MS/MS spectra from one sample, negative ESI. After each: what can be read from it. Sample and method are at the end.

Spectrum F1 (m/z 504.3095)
504.3102; I=100 (C25H47NO7P- precursor)
279.2331; I=89 (C18H31O2-)
224.0694; I=7 (C7H15NO5P-)
78.9589; I=5 (O3P-)
168.0430; I=2
242.0801; I=2
ID: C25H47NO7P-; most likely C25H48NO7P as [M-H]-. No structure assigned.
Ranked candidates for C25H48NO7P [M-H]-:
- 13% CCCCCC=CCC=CCCCCCCCC(=O)OCC(O)COP(=O)(O)OCCN(C)C (in silico)
- 13% CCCCCC=CCC=CCCCCCCCC(=O)OC(CO)COP(=O)(O)OCCN(C)C
- 74% not listed

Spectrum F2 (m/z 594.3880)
594.3900; I=100 (C30H52N5O7- precursor)
341.2197; I=30 (C16H29N4O4-)
327.2040; I=14 (C15H27N4O4-)
469.3404; I=11 (C24H45N4O5-)
88.0404; I=9 (C3H6NO2-)
228.1720; I=7 (C11H22N3O2-)
193.1351; I=6 (C11H17N2O-)
ID: C30H52N5O7-; most likely C30H53N5O7 as [M-H]-. No structure assigned.
Ranked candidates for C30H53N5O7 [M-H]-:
- 6% CCCCCCC(C)C1OC(=O)CNC(=O)C(C)NC(=O)C(CC(C)C)NC(=O)C(C(C)C)NC(=O)CNC(=O)C1C
- 5% emericellamide D, CCCCCCC(C)C1CC(=O)NCC(=O)NC(C(C)C)C(=O)NC(CC(C)C)C(=O)NC(C)C(=O)NC(C)C(=O)O1
- 3% CCCCCCCCC1CC(=O)NCC(=O)NC(C(C)C)C(=O)NC(CC(C)C)C(=O)NC(C)C(=O)NC(C)C(=O)O1 (in silico)
- 86% not listed

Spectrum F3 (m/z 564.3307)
504.3102; I=100 (C25H47NO7P- loss of C2H4O2)
279.2331; I=61 (C18H31O2-)
564.3315; I=34 (C27H51NO9P- precursor)
224.0697; I=5 (C7H15NO5P-)
78.9590; I=4
ID: lysophosphatidylcholine; LPC 18:2; C26H50NO7P; [M+HCOO]-.

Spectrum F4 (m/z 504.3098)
504.3104; I=100 (C25H47NO7P- precursor)
279.2332; I=88 (C18H31O2-)
224.0695; I=8 (C7H15NO5P-)
78.9589; I=6 (O3P-)
168.0432; I=2
242.0801; I=2
ID: C25H47NO7P-; most likely C25H48NO7P as [M-H]-. No structure assigned.
Ranked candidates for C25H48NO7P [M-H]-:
- 13% CCCCCC=CCC=CCCCCCCCC(=O)OCC(O)COP(=O)(O)OCCN(C)C (in silico)
- 13% CCCCCC=CCC=CCCCCCCCC(=O)OC(CO)COP(=O)(O)OCCN(C)C
- 74% not listed

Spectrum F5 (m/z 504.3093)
279.2329; I=100 (C18H31O2-)
504.3098; I=51 (C25H47NO7P- precursor)
78.9589; I=35 (O3P-)
224.0692; I=8 (C7H15NO5P-)
168.0431; I=4
152.9958; I=3
242.0797; I=2
ID: C25H47NO7P-; most likely C25H48NO7P as [M-H]-. No structure assigned.
Ranked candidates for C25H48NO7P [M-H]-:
- 13% CCCCCC=CCC=CCCCCCCCC(=O)OCC(O)COP(=O)(O)OCCN(C)C (in silico)
- 13% CCCCCC=CCC=CCCCCCCCC(=O)OC(CO)COP(=O)(O)OCCN(C)C
- 74% not listed

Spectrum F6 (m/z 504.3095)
504.3101; I=100 (C25H47NO7P- precursor)
279.2330; I=88 (C18H31O2-)
224.0694; I=8 (C7H15NO5P-)
78.9589; I=6 (O3P-)
168.0433; I=2
242.0800; I=2
ID: C25H47NO7P-; most likely C25H48NO7P as [M-H]-. No structure assigned. Likely class: Glycerophospholipids.
Ranked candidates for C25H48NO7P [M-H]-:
- 13% CCCCCC=CCC=CCCCCCCCC(=O)OCC(O)COP(=O)(O)OCCN(C)C (in silico)
- 13% CCCCCC=CCC=CCCCCCCCC(=O)OC(CO)COP(=O)(O)OCCN(C)C
- 74% not listed

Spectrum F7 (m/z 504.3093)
279.2330; I=100 (C18H31O2-)
504.3097; I=48 (C25H47NO7P- precursor)
78.9590; I=34 (O3P-)
224.0694; I=9 (C7H15NO5P-)
168.0432; I=4
152.9958; I=3
242.0797; I=2
ID: C25H47NO7P-; most likely C25H48NO7P as [M-H]-. No structure assigned. Likely class: Glycerophospholipids.
Ranked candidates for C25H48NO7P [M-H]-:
- 13% CCCCCC=CCC=CCCCCCCCC(=O)OCC(O)COP(=O)(O)OCCN(C)C (in silico)
- 13% CCCCCC=CCC=CCCCCCCCC(=O)OC(CO)COP(=O)(O)OCCN(C)C
- 74% not listed

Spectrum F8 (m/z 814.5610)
295.2283; I=100 (C18H31O3-)
504.3105; I=49 (C25H47NO7P-)
814.5626; I=41 (C44H81NO10P- precursor)
279.2334; I=31 (C18H31O2-)
183.1029; I=17 (C10H15O3-)
277.2179; I=6 (C18H29O2-)
195.1394; I=3
224.0699; I=3
155.1079; I=2
ID: Ion formula C44H81NO10P-; adduct and structure open. Likely class: Glycerophospholipids.

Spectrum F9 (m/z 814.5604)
295.2280; I=100 (C18H31O3-)
504.3100; I=52 (C25H47NO7P-)
814.5617; I=40 (C44H81NO10P- precursor)
279.2330; I=32 (C18H31O2-)
183.1025; I=20 (C10H15O3-)
277.2174; I=6 (C18H29O2-)
155.1077; I=3
224.0697; I=2
ID: Ion formula C44H81NO10P-; adduct and structure open.

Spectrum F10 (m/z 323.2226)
323.2230; I=100 (C19H31O4- precursor)
261.2224; I=18 (C18H29O- loss of CH2O3)
279.2330; I=17 (C18H31O2- loss of CO2)
109.0660; I=2 (C7H9O-)
305.2129; I=2 (C19H29O3- loss of H2O)
ID: C19H31O4-; most likely C19H32O4 as [M-H]-. No structure assigned.

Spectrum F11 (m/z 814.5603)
295.2279; I=100 (C18H31O3-)
504.3098; I=49 (C25H47NO7P-)
279.2331; I=27 (C18H31O2-)
183.1026; I=23 (C10H15O3-)
78.9588; I=13 (O3P-)
277.2174; I=5 (C18H29O2-)
155.1078; I=5 (C9H15O2-)
ID: Ion formula C44H81NO10P-; adduct and structure open.

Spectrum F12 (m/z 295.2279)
295.2280; I=100 (C18H31O3- precursor)
183.1025; I=22 (C10H15O3-)
277.2172; I=5 (C18H29O2- loss of H2O)
155.1076; I=2 (C9H15O2-)
139.1130; I=1
171.1034; I=1
ID: Ion formula C18H31O3-; adduct and structure open.

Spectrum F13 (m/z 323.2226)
323.2230; I=100 (C19H31O4- precursor)
261.2225; I=18 (C18H29O- loss of CH2O3)
279.2332; I=17 (C18H31O2- loss of CO2)
109.0659; I=2 (C7H9O-)
305.2129; I=1 (C19H29O3- loss of H2O)
ID: C19H31O4-; most likely C19H32O4 as [M-H]-. No structure assigned.

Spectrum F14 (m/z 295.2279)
295.2282; I=100 (C18H31O3- precursor)
183.1029; I=21 (C10H15O3-)
277.2175; I=5 (C18H29O2- loss of H2O)
155.1080; I=3 (C9H15O2-)
171.1036; I=1 (C9H15O3-)
139.1131; I=1 (C9H15O-)
195.1393; I=1
ID: Ion formula C18H31O3-; adduct and structure open.

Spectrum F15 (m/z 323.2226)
323.2231; I=100 (C19H31O4- precursor)
261.2224; I=19 (C18H29O- loss of CH2O3)
279.2330; I=19 (C18H31O2- loss of CO2)
109.0659; I=13 (C7H9O-)
ID: C19H31O4-; most likely C19H32O4 as [M-H]-. No structure assigned.

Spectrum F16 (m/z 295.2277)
295.2280; I=100 (C18H31O3- precursor)
183.1027; I=19 (C10H15O3-)
277.2173; I=4 (C18H29O2- loss of H2O)
155.1080; I=2 (C9H15O2-)
139.1131; I=1 (C9H15O-)
171.1028; I=1 (C9H15O3-)
ID: Ion formula C18H31O3-; adduct and structure open.

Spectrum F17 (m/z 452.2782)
452.2785; I=100 (C21H43NO7P- precursor)
255.2332; I=93 (C16H31O2-)
196.0381; I=8 (C5H11NO5P-)
78.9589; I=4
140.0121; I=3
214.0489; I=2
ID: Level 3: LPE 16:0 | C21H44NO7P | [M-H]-. Branching and the place of the chain on the backbone are not determined.

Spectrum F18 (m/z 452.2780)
255.2329; I=100 (C16H31O2-)
452.2784; I=48 (C21H43NO7P- precursor)
78.9589; I=32 (O3P-)
196.0377; I=9 (C5H11NO5P-)
140.0117; I=8 (C2H7NO4P-)
214.0484; I=2
152.9954; I=2
ID: Fragments are those of a lysophosphatidylethanolamine. Mass fits LPE 16:0, C21H44NO7P, as [M-H]-.

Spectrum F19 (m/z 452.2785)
452.2787; I=100 (C21H43NO7P- precursor)
255.2334; I=89 (C16H31O2-)
196.0383; I=8 (C5H11NO5P-)
78.9590; I=3
140.0120; I=3
ID: Level 3: LPE 16:0 | C21H44NO7P | [M-H]-.

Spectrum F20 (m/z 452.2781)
255.2329; I=100 (C16H31O2-)
452.2784; I=45 (C21H43NO7P- precursor)
78.9589; I=25 (O3P-)
196.0378; I=8 (C5H11NO5P-)
140.0116; I=6 (C2H7NO4P-)
214.0481; I=2
ID: Level 3: LPE 16:0 | C21H44NO7P | [M-H]-.

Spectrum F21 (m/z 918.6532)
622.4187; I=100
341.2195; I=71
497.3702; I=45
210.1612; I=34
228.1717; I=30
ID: No annotation.

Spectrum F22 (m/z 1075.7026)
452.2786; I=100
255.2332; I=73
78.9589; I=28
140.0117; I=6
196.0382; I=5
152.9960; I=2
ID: Unknown.

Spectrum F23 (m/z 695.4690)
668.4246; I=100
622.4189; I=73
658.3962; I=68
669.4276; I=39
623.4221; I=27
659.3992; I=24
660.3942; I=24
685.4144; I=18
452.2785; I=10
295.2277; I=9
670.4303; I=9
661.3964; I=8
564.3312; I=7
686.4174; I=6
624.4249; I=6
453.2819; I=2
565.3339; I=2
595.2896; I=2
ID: No confident match or formula.

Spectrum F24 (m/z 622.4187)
622.4191; I=100 (C32H56N5O7- precursor)
327.2039; I=18 (C15H27N4O4-)
341.2196; I=8 (C16H29N4O4-)
88.0403; I=7 (C3H6NO2-)
497.3710; I=6 (C26H49N4O5-)
228.1718; I=5 (C11H22N3O2-)
410.2411; I=4 (C19H32N5O5-)
348.2660; I=3 (C20H34N3O2-)
172.1091; I=3 (C7H14N3O2-)
193.1345; I=3 (C11H17N2O-)
154.0987; I=3 (C7H12N3O-)
285.1932; I=2 (C13H25N4O3-)
159.0775; I=2 (C6H11N2O3-)
366.2774; I=2 (C20H36N3O3-)
309.1938; I=2 (C15H25N4O3-)
267.1824; I=2
210.1612; I=2 (C11H20N3O-)
98.0247; I=2 (C4H4NO2-)
115.0875; I=1 (C5H11N2O-)
115.0512; I=1 (C4H7N2O2-)
428.2514; I=1 (C19H34N5O6-)
327.2399; I=1 (C16H31N4O3-)
ID: C32H56N5O7-; most likely C32H57N5O7 as [M-H]-. No structure assigned.

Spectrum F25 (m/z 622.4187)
622.4197; I=100 (C32H56N5O7- precursor)
327.2037; I=15 (C15H27N4O4-)
88.0403; I=7 (C3H6NO2-)
341.2191; I=6 (C16H29N4O4-)
497.3712; I=5 (C26H49N4O5-)
228.1717; I=4 (C11H22N3O2-)
ID: C32H56N5O7-; most likely C32H57N5O7 as [M-H]-. No structure assigned.
